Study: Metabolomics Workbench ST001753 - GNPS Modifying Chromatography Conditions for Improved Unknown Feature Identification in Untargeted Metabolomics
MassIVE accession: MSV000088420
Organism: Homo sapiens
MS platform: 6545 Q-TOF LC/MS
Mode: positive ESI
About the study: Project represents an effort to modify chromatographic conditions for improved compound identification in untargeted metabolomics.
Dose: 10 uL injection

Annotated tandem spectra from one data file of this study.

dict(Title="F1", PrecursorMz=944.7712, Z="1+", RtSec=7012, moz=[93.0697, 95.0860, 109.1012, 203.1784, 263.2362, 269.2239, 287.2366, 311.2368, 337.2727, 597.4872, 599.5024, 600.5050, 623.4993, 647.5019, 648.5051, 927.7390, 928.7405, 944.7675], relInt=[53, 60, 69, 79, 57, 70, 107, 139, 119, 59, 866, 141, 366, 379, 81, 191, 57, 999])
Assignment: Level 3: TG 58:10 | C61H98O6 | [M+NH4]+.
Peak formulas, by exact mass: 93.0697: C7H9+ | 95.0860: C7H11+ | 109.1012: C8H13+ | 203.1784: C15H23+ | 263.2362: C18H31O+ | 287.2366: C20H31O+ | 311.2368: C22H31O+ | 337.2727: C21H37O3+ | 597.4872: C39H65O4+ | 599.5024: C39H67O4+ | 647.5019: C43H67O4+ | 927.7390: C61H99O6+ (NH3 lost) | 944.7675: C61H102NO6+ precursor

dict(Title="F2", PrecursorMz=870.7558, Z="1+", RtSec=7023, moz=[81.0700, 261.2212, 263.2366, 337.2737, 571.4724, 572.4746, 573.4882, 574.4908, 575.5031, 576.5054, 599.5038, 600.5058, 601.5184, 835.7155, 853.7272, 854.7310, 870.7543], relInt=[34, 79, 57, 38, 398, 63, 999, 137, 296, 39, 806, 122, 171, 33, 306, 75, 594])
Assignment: Level 3: TG 52:5 | C55H96O6 | [M+NH4]+. Sum composition; the individual chains are not resolved.
Peak formulas, by exact mass: 261.2212: C18H29O+ | 263.2366: C18H31O+ | 571.4724: C37H63O4+ | 573.4882: C37H65O4+ | 575.5031: C37H67O4+ | 599.5038: C39H67O4+ | 601.5184: C39H69O4+ | 853.7272: C55H97O6+ (NH3 lost) | 870.7543: C55H100NO6+ precursor

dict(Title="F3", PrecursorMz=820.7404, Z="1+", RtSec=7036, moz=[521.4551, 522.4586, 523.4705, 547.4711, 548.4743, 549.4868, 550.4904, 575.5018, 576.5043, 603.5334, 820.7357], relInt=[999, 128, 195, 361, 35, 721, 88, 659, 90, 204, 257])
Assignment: triacylglycerol; TG 48:2; C51H94O6; [M+NH4]+. Sum composition; the individual chains are not resolved.
Peak formulas, by exact mass: 521.4551: C33H61O4+ | 523.4705: C33H63O4+ | 547.4711: C35H63O4+ | 549.4868: C35H65O4+ | 575.5018: C37H67O4+ | 603.5334: C39H71O4+ | 820.7357: C51H98NO6+ precursor

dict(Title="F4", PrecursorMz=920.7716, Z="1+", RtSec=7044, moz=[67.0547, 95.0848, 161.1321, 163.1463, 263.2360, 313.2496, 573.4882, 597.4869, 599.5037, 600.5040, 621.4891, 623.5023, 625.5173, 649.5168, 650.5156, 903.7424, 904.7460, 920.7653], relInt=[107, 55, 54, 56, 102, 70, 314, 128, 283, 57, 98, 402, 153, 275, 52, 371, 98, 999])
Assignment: [M+NH4]+ of TG 56:8, C59H98O6 (rule-based lipid annotation). Only the total of carbons and double bonds is known.
Peak formulas, by exact mass: 67.0547: C5H7+ | 95.0848: C7H11+ | 161.1321: C12H17+ | 263.2360: C18H31O+ | 573.4882: C37H65O4+ | 597.4869: C39H65O4+ | 599.5037: C39H67O4+ | 621.4891: C41H65O4+ | 623.5023: C41H67O4+ | 625.5173: C41H69O4+ | 649.5168: C43H69O4+ | 650.5156: C42H68NO4+ | 903.7424: C59H99O6+ (NH3 lost) | 920.7653: C59H102NO6+ precursor

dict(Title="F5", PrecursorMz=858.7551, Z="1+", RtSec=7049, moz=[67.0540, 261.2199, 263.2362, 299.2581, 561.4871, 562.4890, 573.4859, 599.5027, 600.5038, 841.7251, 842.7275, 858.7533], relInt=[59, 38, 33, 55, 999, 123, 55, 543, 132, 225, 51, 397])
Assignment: [M+NH4]+ of TG 51:4, C54H96O6 (rule-based lipid annotation). Sum composition; the individual chains are not resolved.
Peak formulas, by exact mass: 67.0540: C5H7+ | 299.2581: C18H35O3+ | 561.4871: C36H65O4+ | 573.4859: C37H65O4+ | 599.5027: C39H67O4+ | 841.7251: C54H97O6+ (NH3 lost) | 858.7533: C54H100NO6+ precursor

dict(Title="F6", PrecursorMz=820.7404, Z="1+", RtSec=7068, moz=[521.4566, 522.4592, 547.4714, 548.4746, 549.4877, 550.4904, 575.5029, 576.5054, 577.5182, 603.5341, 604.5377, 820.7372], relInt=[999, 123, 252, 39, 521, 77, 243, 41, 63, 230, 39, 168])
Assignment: [M+NH4]+ of TG 48:2, C51H94O6 (rule-based lipid annotation).
Peak formulas, by exact mass: 521.4566: C33H61O4+ | 547.4714: C35H63O4+ | 549.4877: C35H65O4+ | 575.5029: C37H67O4+ | 577.5182: C37H69O4+ | 603.5341: C39H71O4+ | 820.7372: C51H98NO6+ precursor

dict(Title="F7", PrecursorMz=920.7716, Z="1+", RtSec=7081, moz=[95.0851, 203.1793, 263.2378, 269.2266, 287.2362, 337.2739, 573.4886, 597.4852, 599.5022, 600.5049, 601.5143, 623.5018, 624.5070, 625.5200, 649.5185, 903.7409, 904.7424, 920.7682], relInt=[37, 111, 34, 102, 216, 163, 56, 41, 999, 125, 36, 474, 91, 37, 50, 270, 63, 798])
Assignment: Lipid: TG 56:8 (C59H98O6, [M+NH4]+). Sum composition; the individual chains are not resolved.
Peak formulas, by exact mass: 203.1793: C15H23+ | 269.2266: C20H29+ | 287.2362: C20H31O+ | 337.2739: C21H37O3+ | 573.4886: C37H65O4+ | 597.4852: C39H65O4+ | 599.5022: C39H67O4+ | 623.5018: C41H67O4+ | 649.5185: C43H69O4+ | 903.7409: C59H99O6+ (NH3 lost) | 920.7682: C59H102NO6+ precursor

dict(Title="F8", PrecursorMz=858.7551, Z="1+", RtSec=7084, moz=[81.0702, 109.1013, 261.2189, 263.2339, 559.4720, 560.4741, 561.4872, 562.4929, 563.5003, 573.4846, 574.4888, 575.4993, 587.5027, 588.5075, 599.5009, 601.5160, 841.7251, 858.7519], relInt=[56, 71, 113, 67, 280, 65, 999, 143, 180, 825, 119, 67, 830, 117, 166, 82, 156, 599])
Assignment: Lipid: TG 51:4 (C54H96O6, [M+NH4]+). Sum composition; the individual chains are not resolved.
Peak formulas, by exact mass: 81.0702: C6H9+ | 109.1013: C8H13+ | 559.4720: C36H63O4+ | 561.4872: C36H65O4+ | 563.5003: C36H67O4+ | 573.4846: C37H65O4+ | 587.5027: C38H67O4+ | 599.5009: C39H67O4+ | 601.5160: C39H69O4+ | 841.7251: C54H97O6+ (NH3 lost) | 858.7519: C54H100NO6+ precursor

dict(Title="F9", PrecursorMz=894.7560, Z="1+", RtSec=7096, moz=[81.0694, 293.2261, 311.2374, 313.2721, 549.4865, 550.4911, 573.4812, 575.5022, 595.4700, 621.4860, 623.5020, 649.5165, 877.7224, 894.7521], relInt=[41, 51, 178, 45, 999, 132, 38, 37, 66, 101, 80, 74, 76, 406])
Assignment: Lipid: TG 54:7 (C57H96O6, [M+NH4]+). Only the total of carbons and double bonds is known.
Peak formulas, by exact mass: 81.0694: C6H9+ | 293.2261: C22H29+ | 311.2374: C22H31O+ | 313.2721: C19H37O3+ | 549.4865: C35H65O4+ | 595.4700: C39H63O4+ | 621.4860: C41H65O4+ | 623.5020: C41H67O4+ | 649.5165: C43H69O4+ | 894.7521: C57H100NO6+ precursor

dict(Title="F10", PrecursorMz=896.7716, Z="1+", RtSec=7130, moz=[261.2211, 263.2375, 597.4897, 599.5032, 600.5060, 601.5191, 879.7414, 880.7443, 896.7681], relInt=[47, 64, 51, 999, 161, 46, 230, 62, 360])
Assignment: Lipid: TG 54:6 (C57H98O6, [M+NH4]+). Sum composition; the individual chains are not resolved.
Peak formulas, by exact mass: 261.2211: C18H29O+ | 263.2375: C18H31O+ | 599.5032: C39H67O4+ | 601.5191: C39H69O4+ | 879.7414: C57H99O6+ (NH3 lost) | 896.7681: C57H102NO6+ precursor

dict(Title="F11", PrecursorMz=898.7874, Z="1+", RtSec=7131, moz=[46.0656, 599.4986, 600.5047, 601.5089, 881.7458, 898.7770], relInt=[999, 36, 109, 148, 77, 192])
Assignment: The ion is C57H104NO6+. Class: Glycerolipids. (p = 0.99)

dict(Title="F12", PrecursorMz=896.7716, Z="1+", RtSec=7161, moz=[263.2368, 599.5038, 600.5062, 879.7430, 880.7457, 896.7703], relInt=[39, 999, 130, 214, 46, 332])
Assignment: Level 3: TG 54:6 | C57H98O6 | [M+NH4]+.
Peak formulas, by exact mass: 599.5038: C39H67O4+ | 879.7430: C57H99O6+ (NH3 lost) | 896.7703: C57H102NO6+ precursor

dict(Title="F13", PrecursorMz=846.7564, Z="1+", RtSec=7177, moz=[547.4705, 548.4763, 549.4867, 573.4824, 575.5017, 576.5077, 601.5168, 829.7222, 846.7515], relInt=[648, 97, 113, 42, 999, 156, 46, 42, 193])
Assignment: triacylglycerol; TG 50:3; C53H96O6; [M+NH4]+. Sum composition; the individual chains are not resolved.
Peak formulas, by exact mass: 547.4705: C35H63O4+ | 549.4867: C35H65O4+ | 575.5017: C37H67O4+ | 601.5168: C39H69O4+ | 846.7515: C53H100NO6+ precursor

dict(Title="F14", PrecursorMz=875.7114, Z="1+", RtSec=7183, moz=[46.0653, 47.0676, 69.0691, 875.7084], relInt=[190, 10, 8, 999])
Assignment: No confident match or formula.

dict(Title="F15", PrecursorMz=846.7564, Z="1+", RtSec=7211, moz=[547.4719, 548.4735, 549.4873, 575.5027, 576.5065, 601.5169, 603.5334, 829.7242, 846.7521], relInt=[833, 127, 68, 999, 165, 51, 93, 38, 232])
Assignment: Level 3: TG 50:3 | C53H96O6 | [M+NH4]+.
Peak formulas, by exact mass: 547.4719: C35H63O4+ | 549.4873: C35H65O4+ | 575.5027: C37H67O4+ | 601.5169: C39H69O4+ | 603.5334: C39H71O4+ | 846.7521: C53H100NO6+ precursor

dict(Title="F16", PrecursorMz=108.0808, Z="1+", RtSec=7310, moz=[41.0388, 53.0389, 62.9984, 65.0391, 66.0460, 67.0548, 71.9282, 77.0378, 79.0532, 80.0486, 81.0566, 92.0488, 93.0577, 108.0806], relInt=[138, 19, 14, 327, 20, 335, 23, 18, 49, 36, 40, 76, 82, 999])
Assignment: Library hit: 2,6-Dimethylpyridine; C7H9N; [M+H]+; Cc1cccc(C)n1. A positional isomer or stereoisomer could give the same spectrum. Compound class: Organoheterocyclic compounds > Pyridines and derivatives.
Peak formulas, by exact mass: 41.0388: C3H5+ (C4H5N lost) | 65.0391: C5H5+ (C2H5N lost) | 67.0548: C5H7+ (C2H3N lost) | 79.0532: C6H7+ (CH3N lost) | 80.0486: C5H6N+ (C2H4 lost) | 92.0488: C6H6N+ (CH4 lost) | 93.0577: C6H7N+• | 108.0806: C7H10N+ precursor

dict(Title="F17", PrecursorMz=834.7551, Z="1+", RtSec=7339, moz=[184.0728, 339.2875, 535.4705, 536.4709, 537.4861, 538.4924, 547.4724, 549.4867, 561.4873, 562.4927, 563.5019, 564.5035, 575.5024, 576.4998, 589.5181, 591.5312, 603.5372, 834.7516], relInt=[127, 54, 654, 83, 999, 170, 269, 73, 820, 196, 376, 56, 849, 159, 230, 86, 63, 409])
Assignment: triacylglycerol; TG 49:2; C52H96O6; [M+NH4]+.
Peak formulas, by exact mass: 339.2875: C21H39O3+ | 535.4705: C34H63O4+ | 537.4861: C34H65O4+ | 547.4724: C35H63O4+ | 549.4867: C35H65O4+ | 561.4873: C36H65O4+ | 563.5019: C36H67O4+ | 575.5024: C37H67O4+ | 576.4998: C36H66NO4+ | 589.5181: C38H69O4+ | 834.7516: C52H100NO6+ precursor

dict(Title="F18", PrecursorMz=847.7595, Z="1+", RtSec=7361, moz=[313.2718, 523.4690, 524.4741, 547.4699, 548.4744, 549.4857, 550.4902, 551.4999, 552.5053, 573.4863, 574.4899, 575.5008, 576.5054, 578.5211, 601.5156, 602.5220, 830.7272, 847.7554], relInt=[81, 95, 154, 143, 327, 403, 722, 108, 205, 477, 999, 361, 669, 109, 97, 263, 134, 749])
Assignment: No confident match or formula.

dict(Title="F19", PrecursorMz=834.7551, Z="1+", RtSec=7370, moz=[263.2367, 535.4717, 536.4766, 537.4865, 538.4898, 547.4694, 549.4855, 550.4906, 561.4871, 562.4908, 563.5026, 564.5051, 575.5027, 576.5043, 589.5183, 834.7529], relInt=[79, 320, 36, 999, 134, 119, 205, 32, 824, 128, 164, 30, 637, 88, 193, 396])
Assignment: Lipid: TG 49:2 (C52H96O6, [M+NH4]+).
Peak formulas, by exact mass: 263.2367: C18H31O+ | 535.4717: C34H63O4+ | 537.4865: C34H65O4+ | 547.4694: C35H63O4+ | 549.4855: C35H65O4+ | 561.4871: C36H65O4+ | 563.5026: C36H67O4+ | 575.5027: C37H67O4+ | 589.5183: C38H69O4+ | 834.7529: C52H100NO6+ precursor

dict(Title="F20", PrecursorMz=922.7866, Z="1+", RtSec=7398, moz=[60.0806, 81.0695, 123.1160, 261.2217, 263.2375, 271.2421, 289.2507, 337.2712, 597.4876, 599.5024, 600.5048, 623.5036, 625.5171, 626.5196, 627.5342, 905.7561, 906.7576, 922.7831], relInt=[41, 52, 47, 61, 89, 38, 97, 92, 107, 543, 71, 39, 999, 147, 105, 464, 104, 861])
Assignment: Lipid: TG 56:7 (C59H100O6, [M+NH4]+). Sum composition; the individual chains are not resolved.
Peak formulas, by exact mass: 81.0695: C6H9+ | 123.1160: C9H15+ | 261.2217: C18H29O+ | 263.2375: C18H31O+ | 597.4876: C39H65O4+ | 599.5024: C39H67O4+ | 625.5171: C41H69O4+ | 627.5342: C41H71O4+ | 905.7561: C59H101O6+ (NH3 lost) | 922.7831: C59H104NO6+ precursor

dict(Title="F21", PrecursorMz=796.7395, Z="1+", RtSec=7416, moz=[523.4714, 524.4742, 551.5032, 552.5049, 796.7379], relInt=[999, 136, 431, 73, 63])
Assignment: triacylglycerol; TG 46:0; C49H94O6; [M+NH4]+.
Peak formulas, by exact mass: 523.4714: C33H63O4+ | 551.5032: C35H67O4+ | 796.7379: C49H98NO6+ precursor

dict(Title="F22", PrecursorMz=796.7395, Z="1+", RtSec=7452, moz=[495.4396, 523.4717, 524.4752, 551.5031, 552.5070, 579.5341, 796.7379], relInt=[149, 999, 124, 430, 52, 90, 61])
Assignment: [M+NH4]+ of TG 46:0, C49H94O6 (rule-based lipid annotation).
Peak formulas, by exact mass: 495.4396: C31H59O4+ | 523.4717: C33H63O4+ | 551.5031: C35H67O4+ | 579.5341: C37H71O4+ | 796.7379: C49H98NO6+ precursor

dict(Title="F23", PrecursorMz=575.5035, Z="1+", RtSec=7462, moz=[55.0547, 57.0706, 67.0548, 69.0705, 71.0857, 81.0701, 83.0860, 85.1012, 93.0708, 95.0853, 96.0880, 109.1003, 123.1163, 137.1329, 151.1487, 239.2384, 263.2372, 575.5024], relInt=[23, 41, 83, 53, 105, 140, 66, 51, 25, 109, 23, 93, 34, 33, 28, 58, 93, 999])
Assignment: Likely formula C37H68O5 ([M+H-H2O]+, ion C37H67O4+). Class: Glycerolipids. (p = 0.93).
Peak formulas, by exact mass: 55.0547: C4H7+ | 57.0706: C4H9+ | 67.0548: C5H7+ | 69.0705: C5H9+ | 71.0857: C5H11+ | 81.0701: C6H9+ | 83.0860: C6H11+ | 85.1012: C6H13+ | 93.0708: C7H9+ | 95.0853: C7H11+ | 109.1003: C8H13+ | 123.1163: C9H15+ | 137.1329: C10H17+ | 151.1487: C11H19+ | 263.2372: C18H31O+ | 575.5024: C37H67O4+ precursor

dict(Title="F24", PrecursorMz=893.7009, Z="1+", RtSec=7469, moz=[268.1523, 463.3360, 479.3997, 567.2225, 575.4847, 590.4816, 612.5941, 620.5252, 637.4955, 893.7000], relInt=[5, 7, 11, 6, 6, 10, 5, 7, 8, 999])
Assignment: Not annotated.

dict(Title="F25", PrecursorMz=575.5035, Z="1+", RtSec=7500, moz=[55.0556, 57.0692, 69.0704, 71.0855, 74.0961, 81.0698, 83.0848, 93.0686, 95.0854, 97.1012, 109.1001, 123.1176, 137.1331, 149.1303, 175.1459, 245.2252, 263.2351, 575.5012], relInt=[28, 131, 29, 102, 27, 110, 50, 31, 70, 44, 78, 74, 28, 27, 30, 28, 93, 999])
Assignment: Likely formula C37H68O5 ([M+H-H2O]+, ion C37H67O4+). (p = 0.91).
Peak formulas, by exact mass: 57.0692: C4H9+ | 69.0704: C5H9+ | 71.0855: C5H11+ | 81.0698: C6H9+ | 83.0848: C6H11+ | 95.0854: C7H11+ | 97.1012: C7H13+ | 109.1001: C8H13+ | 123.1176: C9H15+ | 137.1331: C10H17+ | 245.2252: C18H29+ | 575.5012: C37H67O4+ precursor

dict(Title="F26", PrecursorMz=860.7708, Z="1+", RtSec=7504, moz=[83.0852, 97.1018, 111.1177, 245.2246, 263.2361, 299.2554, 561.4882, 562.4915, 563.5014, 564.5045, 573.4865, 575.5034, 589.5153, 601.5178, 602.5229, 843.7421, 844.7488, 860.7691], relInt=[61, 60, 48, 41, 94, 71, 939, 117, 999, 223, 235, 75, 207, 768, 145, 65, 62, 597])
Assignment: [M+NH4]+ of TG 51:3, C54H98O6 (rule-based lipid annotation). Only the total of carbons and double bonds is known.
Peak formulas, by exact mass: 83.0852: C6H11+ | 97.1018: C7H13+ | 263.2361: C18H31O+ | 561.4882: C36H65O4+ | 563.5014: C36H67O4+ | 573.4865: C37H65O4+ | 575.5034: C37H67O4+ | 601.5178: C39H69O4+ | 843.7421: C54H99O6+ (NH3 lost) | 860.7691: C54H102NO6+ precursor

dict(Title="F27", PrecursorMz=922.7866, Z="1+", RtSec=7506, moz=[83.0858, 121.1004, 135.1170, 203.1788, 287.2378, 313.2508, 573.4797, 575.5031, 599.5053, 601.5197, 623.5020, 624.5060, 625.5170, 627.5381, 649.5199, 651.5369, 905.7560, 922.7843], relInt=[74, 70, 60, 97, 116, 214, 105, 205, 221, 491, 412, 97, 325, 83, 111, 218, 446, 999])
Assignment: triacylglycerol; TG 56:7; C59H100O6; [M+NH4]+.
Peak formulas, by exact mass: 83.0858: C6H11+ | 121.1004: C9H13+ | 135.1170: C10H15+ | 203.1788: C15H23+ | 287.2378: C20H31O+ | 313.2508: C22H33O+ | 575.5031: C37H67O4+ | 599.5053: C39H67O4+ | 601.5197: C39H69O4+ | 623.5020: C41H67O4+ | 625.5170: C41H69O4+ | 649.5199: C43H69O4+ | 905.7560: C59H101O6+ (NH3 lost) | 922.7843: C59H104NO6+ precursor

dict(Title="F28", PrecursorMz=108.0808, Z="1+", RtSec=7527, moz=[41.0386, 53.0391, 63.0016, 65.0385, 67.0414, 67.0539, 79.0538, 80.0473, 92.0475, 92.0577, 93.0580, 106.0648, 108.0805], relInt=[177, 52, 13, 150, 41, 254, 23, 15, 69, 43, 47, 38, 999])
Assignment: Level 2: 2,6-Dimethylpyridine | C7H9N | [M+H]+ | Cc1cccc(C)n1 No standard was run, so an isomer is possible. (Organoheterocyclic compounds / Pyridines and derivatives).
Peak formulas, by exact mass: 41.0386: C3H5+ (C4H5N lost) | 65.0385: C5H5+ (C2H5N lost) | 67.0539: C5H7+ (C2H3N lost) | 79.0538: C6H7+ (CH3N lost) | 93.0580: C6H7N+• | 108.0805: C7H10N+ precursor

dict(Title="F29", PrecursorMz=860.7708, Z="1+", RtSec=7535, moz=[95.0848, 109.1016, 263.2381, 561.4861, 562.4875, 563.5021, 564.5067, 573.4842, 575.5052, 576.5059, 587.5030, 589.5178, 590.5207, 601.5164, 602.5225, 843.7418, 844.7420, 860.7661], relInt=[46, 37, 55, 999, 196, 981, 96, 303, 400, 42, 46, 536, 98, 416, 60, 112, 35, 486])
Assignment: triacylglycerol; TG 51:3; C54H98O6; [M+NH4]+.
Peak formulas, by exact mass: 95.0848: C7H11+ | 561.4861: C36H65O4+ | 563.5021: C36H67O4+ | 587.5030: C38H67O4+ | 589.5178: C38H69O4+ | 601.5164: C39H69O4+ | 843.7418: C54H99O6+ (NH3 lost) | 860.7661: C54H102NO6+ precursor
